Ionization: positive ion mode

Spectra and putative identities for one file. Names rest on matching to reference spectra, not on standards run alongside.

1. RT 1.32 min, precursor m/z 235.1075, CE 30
147.092 [0.096] [C9H11N2+] / 148.039 [0.074] [C8H6NO2+] / 173.071 [0.038] [C10H9N2O+] /
175.086 [0.142] [C10H11N2O+] / 176.071 [0.270] [C10H10NO2+] / 189.102 [0.076] [C11H13N2O+] /
191.081 [0.302] [C10H11N2O2+] / 193.097 [0.063] [C10H13N2O2+] / 217.097 [0.339] [C12H13N2O2+] /
235.108 [1.000] [C12H15N2O3+ precursor]
Best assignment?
Ion C12H15N2O3+, likely [M+H]+ of C12H14N2O3; structure open.

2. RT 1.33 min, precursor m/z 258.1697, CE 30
84.044 [0.131] [C4H6NO+] / 85.028 [1.000] [C4H5O2+] / 97.065 [0.106] [C6H9O+] /
130.050 [0.340] [C5H8NO3+] / 131.053 [0.230] / 147.076 [0.094] /
148.080 [0.068] / 199.096 [0.198] [C10H15O4+] / 241.126 [0.079] /
258.170 [0.690] [C13H24NO4+ precursor]
Which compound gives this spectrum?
acylcarnitine; CAR 6:1; C13H23NO4; [M+H]+.

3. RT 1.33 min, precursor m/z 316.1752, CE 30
60.081 [0.115] [C3H10N+] / 81.070 [0.083] [C6H9+] / 85.028 [1.000] [C4H5O2+] /
95.086 [0.157] [C7H11+] / 109.065 [0.071] [C7H9O+] / 109.101 [0.148] [C8H13+] /
113.096 [0.155] [C7H13O+] / 137.060 [0.137] [C8H9O2+] / 155.107 [0.066] [C9H15O2+] /
316.176 [0.565] [C15H26NO6+ precursor]
What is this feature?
Fragments are those of a acylcarnitine. Mass fits CAR 8:2;O2, C15H25NO6, as [M+H]+.

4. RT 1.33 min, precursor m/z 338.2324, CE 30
60.081 [0.068] [C3H10N+] / 79.054 [0.050] [C6H7+] / 81.070 [0.034] /
85.028 [0.863] [C4H5O2+] / 93.070 [0.078] [C7H9+] / 107.085 [0.032] /
135.117 [0.059] [C10H15+] / 149.132 [0.068] [C11H17+] / 279.159 [0.093] [C16H23O4+] /
338.233 [1.000] [C19H32NO4+ precursor]
What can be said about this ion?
CAR 12:3, C19H31NO4, [M+H]+; acylcarnitine by its class-specific fragments.

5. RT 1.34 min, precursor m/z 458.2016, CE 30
141.018 [0.058] [C6H5O4+] / 151.075 [1.000] [C9H11O2+] / 175.075 [0.035] /
226.845 [0.041] / 226.849 [0.029] / 226.853 [0.030] /
229.122 [0.033] / 247.133 [0.236] [C15H19O3+] / 265.143 [0.464] [C15H21O4+] /
458.202 [0.260] [C21H32NO10+ precursor]
Identity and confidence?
Ion C21H32NO10+, likely [M+NH4]+ of C21H28O10; structure open.
Chance of each structure for C21H28O10 [M+NH4]+: gamma-CEHC glucuronide, Cc1c(OC2OC(C(=O)O)C(O)C(O)C2O)cc2c(c1C)OC(C)(CCC(=O)O)CC2 0.45 | none of these 0.55

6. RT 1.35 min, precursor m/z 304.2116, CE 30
60.081 [0.078] [C3H10N+] / 85.028 [1.000] [C4H5O2+] / 91.054 [0.071] [C7H7+] /
125.060 [0.068] [C7H9O2+] / 129.066 [0.079] / 130.050 [0.111] [C5H8NO3+] /
130.065 [0.731] [C9H8N+] / 147.076 [0.102] / 158.060 [0.075] /
304.212 [0.697] [C15H30NO5+ precursor]
Identity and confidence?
Lipid: CAR 8:0;O (C15H29NO5, [M+H]+).

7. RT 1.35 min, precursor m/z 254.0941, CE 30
125.096 [0.133] [C8H13O+] / 130.050 [0.273] / 142.078 [0.351] [C11H10+•] /
163.031 [0.345] [C10H8Cl+] / 177.047 [0.853] [C11H10Cl+] / 204.058 [0.226] [C12H11ClN+] /
205.042 [1.000] [C12H10ClO+] / 236.047 [0.902] / 237.068 [0.317] [C13H14ClO2+] /
254.094 [0.810] [C13H17ClNO2+ precursor]
Identity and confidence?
Ion C13H17ClNO2+, likely [M+H]+ of C13H16ClNO2; structure open.

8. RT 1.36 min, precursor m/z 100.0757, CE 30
56.050 [0.037] [C3H6N+] / 58.065 [0.033] [C3H8N+] / 72.044 [0.011] [C3H6NO+] /
82.065 [0.015] [C5H8N+] / 100.076 [1.000] [C5H10NO+ precursor]
Best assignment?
Composition C5H10NO+; not identified further.

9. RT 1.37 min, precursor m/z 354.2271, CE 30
67.054 [0.061] [C5H7+] / 81.070 [0.069] [C6H9+] / 85.028 [0.299] [C4H5O2+] /
105.070 [0.067] [C8H9+] / 107.086 [0.086] [C8H11+] / 133.101 [0.145] [C10H13+] /
151.112 [0.090] [C10H15O+] / 189.055 [0.074] [C11H9O3+] / 274.144 [0.070] [C16H20NO3+] /
354.227 [1.000] [C19H32NO5+ precursor]
Identity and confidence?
acylcarnitine; CAR 12:3;O; C19H31NO5; [M+H]+.

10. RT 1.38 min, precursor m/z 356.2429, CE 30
60.081 [0.066] [C3H10N+] / 67.054 [0.092] [C5H7+] / 69.070 [0.051] [C5H9+] /
79.054 [0.081] [C6H7+] / 85.028 [0.251] [C4H5O2+] / 93.070 [0.094] [C7H9+] /
107.085 [0.063] [C8H11+] / 135.117 [0.134] [C10H15+] / 153.127 [0.251] [C10H17O+] /
356.243 [1.000] [C19H34NO5+ precursor]
What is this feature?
acylcarnitine; CAR 12:2;O; C19H33NO5; [M+H]+.

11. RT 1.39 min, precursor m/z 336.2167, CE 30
60.081 [0.055] [C3H10N+] / 85.028 [0.903] [C4H5O2+] / 91.054 [0.053] [C7H7+] /
105.070 [0.061] [C8H9+] / 131.085 [0.034] / 133.101 [0.067] [C10H13+] /
147.117 [0.105] [C11H15+] / 175.112 [0.049] [C12H15O+] / 277.143 [0.074] [C16H21O4+] /
336.217 [1.000] [C19H30NO4+ precursor]
Which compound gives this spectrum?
Composition C19H30NO4+; not identified further.

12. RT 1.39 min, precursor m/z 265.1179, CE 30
83.060 [0.049] [C4H7N2+] / 84.044 [0.311] [C4H6NO+] / 91.054 [0.179] [C7H7+ benzyl/tropylium] /
101.071 [0.040] [C4H9N2O+] / 129.066 [0.121] [C5H9N2O2+] / 130.050 [1.000] [C5H8NO3+ from *C(CCC(N)=O)C(=O)O] /
136.076 [0.122] [C8H10NO+ from *NC(=O)Cc1ccccc1] / 147.076 [0.096] [C5H11N2O3+ from *NC(CCC(N)=O)C(=O)O] / 248.092 [0.064] [C13H14NO4+] /
265.118 [0.170] [C13H17N2O4+ precursor]
Which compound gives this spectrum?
Level 2: Phenylacetylglutamine | C13H16N2O4 | [M+H]+ | c1(CC(=O)NC(CCC(N)=O)C(=O)O)ccccc1

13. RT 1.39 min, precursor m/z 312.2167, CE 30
60.081 [0.061] [C3H10N+] / 67.054 [0.058] [C5H7+] / 81.070 [0.064] [C6H9+] /
85.028 [0.704] [C4H5O2+] / 93.070 [0.033] [C7H9+] / 123.117 [0.250] [C9H15+] /
144.102 [0.024] / 151.112 [0.043] [C10H15O+] / 253.143 [0.108] [C14H21O4+] /
312.217 [1.000] [C17H30NO4+ precursor]
What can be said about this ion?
Level 3: CAR 10:2 | C17H29NO4 | [M+H]+.

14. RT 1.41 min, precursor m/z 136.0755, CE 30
53.039 [0.032] / 80.050 [0.129] [C5H6N+] / 91.054 [1.000] [C7H7+] /
92.050 [0.652] [C6H6N+] / 95.013 [0.066] / 107.073 [0.025] /
108.044 [0.253] [C6H6NO+] / 118.065 [0.063] [C8H8N+] / 125.043 [0.022] /
136.076 [0.844] [C8H10NO+ precursor]
Which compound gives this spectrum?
Composition C8H10NO+; not identified further. Likely class: Benzene and substituted derivatives.

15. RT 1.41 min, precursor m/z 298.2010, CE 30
60.081 [0.036] / 67.054 [0.033] / 85.028 [1.000] [C4H5O2+] /
109.101 [0.103] [C8H13+] / 136.062 [0.144] / 137.096 [0.042] [C9H13O+] /
144.102 [0.025] / 157.049 [0.053] [C7H9O4+] / 239.128 [0.119] [C13H19O4+] /
298.201 [0.728] [C16H28NO4+ precursor]
What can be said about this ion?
Lipid: CAR 9:2 (C16H27NO4, [M+H]+).

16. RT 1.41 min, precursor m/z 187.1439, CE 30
69.070 [0.059] [C5H9+] / 72.044 [0.149] [C3H6NO+] / 86.096 [0.928] [C5H12N+] /
100.076 [0.047] / 126.091 [0.056] [C7H12NO+] / 127.094 [0.052] /
128.107 [0.908] [C7H14NO+ from *CCCCCNC(C)=O] / 145.133 [1.000] [C7H17N2O+] / 169.133 [0.057] [C9H17N2O+] /
187.144 [0.968] [C9H19N2O2+ precursor]
Best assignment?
[M+H]+, C9H18N2O2, CC(=O)NCCCCCNC(C)=O, N-(5-acetamidopentyl)acetamide [level 2]

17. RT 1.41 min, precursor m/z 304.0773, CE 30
60.081 [0.086] [C3H10N+] / 85.028 [1.000] [C4H5O2+] / 103.039 [0.064] [C4H7O3+] /
129.066 [0.064] [C5H9N2O2+] / 130.050 [0.094] [C5H8NO3+] / 130.065 [0.602] [C9H8N+] /
147.076 [0.076] [C5H11N2O3+] / 158.060 [0.066] / 203.055 [0.076] [C8H11O6+] /
304.078 [0.068] [C10H14N3O8+ precursor]
Identity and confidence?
Best formula C10H13N3O8 as [M+H]+; not identified further.

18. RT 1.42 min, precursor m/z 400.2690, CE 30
60.081 [0.056] [C3H10N+] / 81.070 [0.054] [C6H9+] / 85.028 [0.122] [C4H5O2+] /
93.070 [0.061] [C7H9+] / 95.086 [0.060] [C7H11+] / 119.085 [0.049] [C9H11+] /
121.101 [0.098] [C9H13+] / 133.101 [0.048] [C10H13+] / 161.132 [0.155] [C12H17+] /
400.269 [1.000] [C21H38NO6+ precursor]
Identity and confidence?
Lipid: CAR 14:2;O2 (C21H37NO6, [M+H]+).

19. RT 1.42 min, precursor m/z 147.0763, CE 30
84.044 [0.893] [C4H6NO+] / 86.060 [0.140] [C4H8NO+] / 87.063 [0.160] /
91.054 [0.285] / 101.071 [0.070] [C4H9N2O+] / 119.049 [0.504] /
119.085 [0.060] / 123.964 [0.086] / 130.050 [1.000] [C5H8NO3+] /
147.076 [0.303] [C5H11N2O3+ precursor]
Annotation?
C5H10N2O3, seen as [M+H]+; assigned to Glutamine, NC(=O)CCC(N)C(=O)O. Likely class: Carboxylic acids and derivatives.
Chance of each structure for C5H10N2O3 [M+H]+: Glutamine, NC(=O)CCC(N)C(=O)O 0.91 | none of these 0.09

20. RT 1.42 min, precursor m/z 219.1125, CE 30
83.060 [0.112] [C4H7N2+] / 84.044 [0.685] [C4H6NO+] / 85.028 [0.689] [C4H5O2+] /
86.032 [0.408] / 91.054 [0.446] [C7H7+] / 136.076 [1.000] [C8H10NO+] /
159.117 [0.083] / 160.076 [0.366] [C10H10NO+] / 174.055 [0.238] [C10H8NO2+] /
219.113 [0.557] [C12H15N2O2+ precursor]
What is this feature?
Composition C12H15N2O2+; not identified further. Possibly formed in the source.

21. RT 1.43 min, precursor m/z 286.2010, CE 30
60.081 [0.071] [C3H10N+] / 83.049 [0.063] [C5H7O+] / 85.028 [1.000] [C4H5O2+] /
97.101 [0.042] [C7H13+] / 130.065 [0.025] / 144.102 [0.022] /
227.128 [0.100] [C12H19O4+] / 286.201 [0.749] [C15H28NO4+ precursor]
Best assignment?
Composition C15H28NO4+; not identified further.

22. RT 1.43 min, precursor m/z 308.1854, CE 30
60.081 [0.041] [C3H10N+] / 85.028 [1.000] [C4H5O2+] / 91.054 [0.046] [C7H7+] /
119.085 [0.115] [C9H11+] / 147.080 [0.176] [C10H11O+] / 165.091 [0.107] [C10H13O2+] /
203.105 [0.046] / 245.116 [0.121] / 249.112 [0.159] [C14H17O4+] /
308.186 [0.890] [C17H26NO4+ precursor]
Annotation?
Composition C17H26NO4+; not identified further.

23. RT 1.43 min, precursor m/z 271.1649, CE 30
55.054 [0.109] [C4H7+] / 84.044 [0.410] [C4H6NO+] / 97.101 [0.142] [C7H13+] /
101.071 [0.147] [C4H9N2O+] / 125.096 [0.247] [C8H13O+] / 129.066 [0.256] [C5H9N2O2+] /
130.050 [1.000] [C5H8NO3+] / 147.076 [0.334] [C5H11N2O3+] / 254.139 [0.106] [C13H20NO4+] /
271.165 [0.702] [C13H23N2O4+ precursor]
Best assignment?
Ion C13H23N2O4+, likely [M+H]+ of C13H22N2O4; structure open.

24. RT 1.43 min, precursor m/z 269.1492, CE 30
81.070 [0.217] [C6H9+] / 84.044 [0.458] [C4H6NO+] / 95.086 [0.550] [C7H11+] /
101.071 [0.159] [C4H9N2O+] / 123.080 [0.570] [C8H11O+] / 129.066 [0.286] [C5H9N2O2+] /
130.050 [1.000] [C5H8NO3+] / 147.076 [0.431] [C5H11N2O3+] / 252.123 [0.158] [C13H18NO4+] /
269.150 [0.936] [C13H21N2O4+ precursor]
Identity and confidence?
Ion C13H21N2O4+, likely [M+H]+ of C13H20N2O4; structure open.

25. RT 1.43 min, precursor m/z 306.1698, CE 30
60.081 [0.033] / 85.028 [1.000] [C4H5O2+] / 91.054 [0.030] /
145.065 [0.156] [C10H9O+] / 163.075 [0.114] [C10H11O2+] / 247.097 [0.195] [C14H15O4+] /
306.171 [0.733] [C17H24NO4+ precursor]
What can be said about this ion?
Composition C17H24NO4+; not identified further.

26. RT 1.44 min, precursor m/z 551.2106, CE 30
89.060 [0.033] / 123.053 [0.030] / 226.845 [0.045] /
226.849 [0.058] / 226.854 [0.047] / 270.074 [0.046] [C13H13NNaO4+] /
287.100 [1.000] [C13H16N2NaO4+] / 298.347 [0.030] / 375.178 [0.046] [C19H28NaO6+] /
551.207 [0.034] [C26H32N4NaO8+ precursor]
Identity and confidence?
Composition C26H32N4NaO8+; not identified further.

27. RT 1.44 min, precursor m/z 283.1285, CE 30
84.044 [0.277] [C4H6NO+] / 84.081 [0.199] [C5H10N+] / 89.060 [1.000] [C4H9O2+] /
98.060 [0.173] [C5H8NO+] / 109.065 [0.943] [C7H9O+] / 130.050 [0.616] [C5H8NO3+] /
133.086 [0.503] [C6H13O3+] / 137.060 [0.686] [C8H9O2+] / 178.123 [0.429] [C11H16NO+] /
283.130 [0.296] [C13H19N2O5+ precursor]
What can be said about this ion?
Composition C13H19N2O5+; not identified further. This ion alone may not settle the call.

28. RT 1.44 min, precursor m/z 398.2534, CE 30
60.081 [0.070] [C3H10N+] / 81.070 [0.038] [C6H9+] / 85.028 [0.355] [C4H5O2+] /
93.070 [0.036] [C7H9+] / 135.080 [0.060] [C9H11O+] / 173.132 [0.060] [C13H17+] /
182.049 [0.041] / 201.127 [0.049] [C14H17O+] / 266.107 [0.042] /
398.254 [1.000] [C21H36NO6+ precursor]
Best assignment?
acylcarnitine; CAR 14:3;O2; C21H35NO6; [M+H]+.

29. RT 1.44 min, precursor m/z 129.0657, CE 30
55.054 [0.060] [C4H7+] / 57.045 [0.041] [C2H5N2+] / 69.034 [0.188] [C4H5O+] /
72.044 [0.132] [C3H6NO+] / 83.060 [1.000] [C4H7N2+] / 84.044 [0.152] [C4H6NO+] /
84.081 [0.078] / 101.071 [0.078] [C4H9N2O+] / 111.044 [0.158] /
129.066 [0.976] [C5H9N2O2+ precursor]
Which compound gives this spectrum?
Composition C5H9N2O2+; not identified further. Likely class: Carboxylic acids and derivatives. Possibly formed in the source.

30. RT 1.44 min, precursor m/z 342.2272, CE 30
60.081 [0.073] [C3H10N+] / 81.070 [0.062] [C6H9+] / 85.028 [0.350] [C4H5O2+] /
95.086 [0.124] [C7H11+] / 121.101 [0.087] [C9H13+] / 135.117 [0.067] [C10H15+] /
145.101 [0.057] [C11H13+] / 163.112 [0.077] [C11H15O+] / 181.122 [0.055] [C11H17O2+] /
342.227 [1.000] [C18H32NO5+ precursor]
Which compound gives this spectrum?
CAR 11:2;O, C18H31NO5, [M+H]+; acylcarnitine by its class-specific fragments.

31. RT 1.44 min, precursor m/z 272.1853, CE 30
84.044 [0.128] [C4H6NO+] / 85.028 [1.000] [C4H5O2+] / 111.080 [0.097] [C7H11O+] /
126.099 [0.066] / 129.066 [0.065] / 130.050 [0.270] [C5H8NO3+] /
131.053 [0.167] / 147.076 [0.091] / 213.112 [0.195] [C11H17O4+] /
272.186 [0.757] [C14H26NO4+ precursor]
What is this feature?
Level 3: CAR 7:1 | C14H25NO4 | [M+H]+.

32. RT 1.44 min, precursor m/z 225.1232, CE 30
69.070 [0.299] [C5H9+] / 83.060 [0.210] [C4H7N2+] / 84.044 [0.818] [C4H6NO+] /
97.065 [0.079] [C6H9O+] / 101.071 [0.139] [C4H9N2O+] / 114.091 [1.000] [C6H12NO+] /
129.066 [0.201] [C5H9N2O2+] / 130.050 [0.111] [C5H8NO3+] / 197.128 [0.106] [C10H17N2O2+] /
225.124 [0.257] [C11H17N2O3+ precursor]
What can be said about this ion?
Composition C11H17N2O3+; not identified further. Likely class: Carboxylic acids and derivatives.

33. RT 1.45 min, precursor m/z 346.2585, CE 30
60.081 [0.073] [C3H10N+] / 69.070 [0.044] [C5H9+] / 83.086 [0.031] /
85.028 [0.960] [C4H5O2+] / 144.102 [0.043] [C7H14NO2+] / 145.049 [0.065] [C6H9O4+] /
167.143 [0.046] [C11H19O+] / 203.128 [0.038] / 269.175 [0.035] /
346.259 [1.000] [C18H36NO5+ precursor]
Annotation?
CAR 11:0;O, C18H35NO5, [M+H]+; acylcarnitine by its class-specific fragments.

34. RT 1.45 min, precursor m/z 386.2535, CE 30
60.081 [0.073] [C3H10N+] / 81.070 [0.053] [C6H9+] / 85.028 [0.590] [C4H5O2+] /
95.086 [0.054] [C7H11+] / 144.102 [0.035] [C7H14NO2+] / 161.132 [0.080] [C12H17+] /
179.143 [0.051] [C12H19O+] / 207.138 [0.028] [C13H19O2+] / 281.175 [0.037] [C16H25O4+] /
386.254 [1.000] [C20H36NO6+ precursor]
Identity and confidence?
acylcarnitine; CAR 13:2;O2; C20H35NO6; [M+H]+.

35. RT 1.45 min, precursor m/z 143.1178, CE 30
98.060 [0.151] [C5H8NO+] / 126.091 [1.000] [C7H12NO+] / 143.118 [0.240] [C7H15N2O+ precursor]
Annotation?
Composition C7H15N2O+; not identified further.

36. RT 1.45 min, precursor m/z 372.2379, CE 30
60.081 [0.061] [C3H10N+] / 85.028 [0.411] [C4H5O2+] / 103.039 [0.299] [C4H7O3+] /
133.101 [0.073] [C10H13+] / 139.039 [0.122] [C7H7O3+] / 140.042 [0.091] /
147.117 [0.103] [C11H15+] / 193.122 [0.068] [C12H17O2+] / 355.160 [0.116] /
372.238 [1.000] [C19H34NO6+ precursor]
Which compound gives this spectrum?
CAR 12:2;O2, C19H33NO6, [M+H]+; acylcarnitine by its class-specific fragments.

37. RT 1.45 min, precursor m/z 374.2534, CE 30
60.081 [0.051] [C3H10N+] / 69.070 [0.060] [C5H9+] / 85.028 [0.252] [C4H5O2+] /
93.070 [0.051] [C7H9+] / 107.085 [0.048] [C8H11+] / 109.101 [0.070] [C8H13+] /
127.112 [0.049] [C8H15O+] / 135.117 [0.134] [C10H15+] / 153.127 [0.059] [C10H17O+] /
374.254 [1.000] [C19H36NO6+ precursor]
Best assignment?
acylcarnitine; CAR 12:1;O2; C19H35NO6; [M+H]+. The places of the oxygens and of any double bond are not determined.

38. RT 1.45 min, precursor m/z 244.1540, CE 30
83.049 [0.122] [C5H7O+] / 84.044 [0.198] [C4H6NO+] / 85.028 [1.000] [C4H5O2+] /
129.066 [0.081] / 130.050 [0.506] [C5H8NO3+] / 131.053 [0.365] /
147.076 [0.085] / 185.081 [0.236] [C9H13O4+] / 227.111 [0.086] /
244.154 [0.579] [C12H22NO4+ precursor]
Annotation?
Level 3: CAR 5:1 | C12H21NO4 | [M+H]+.
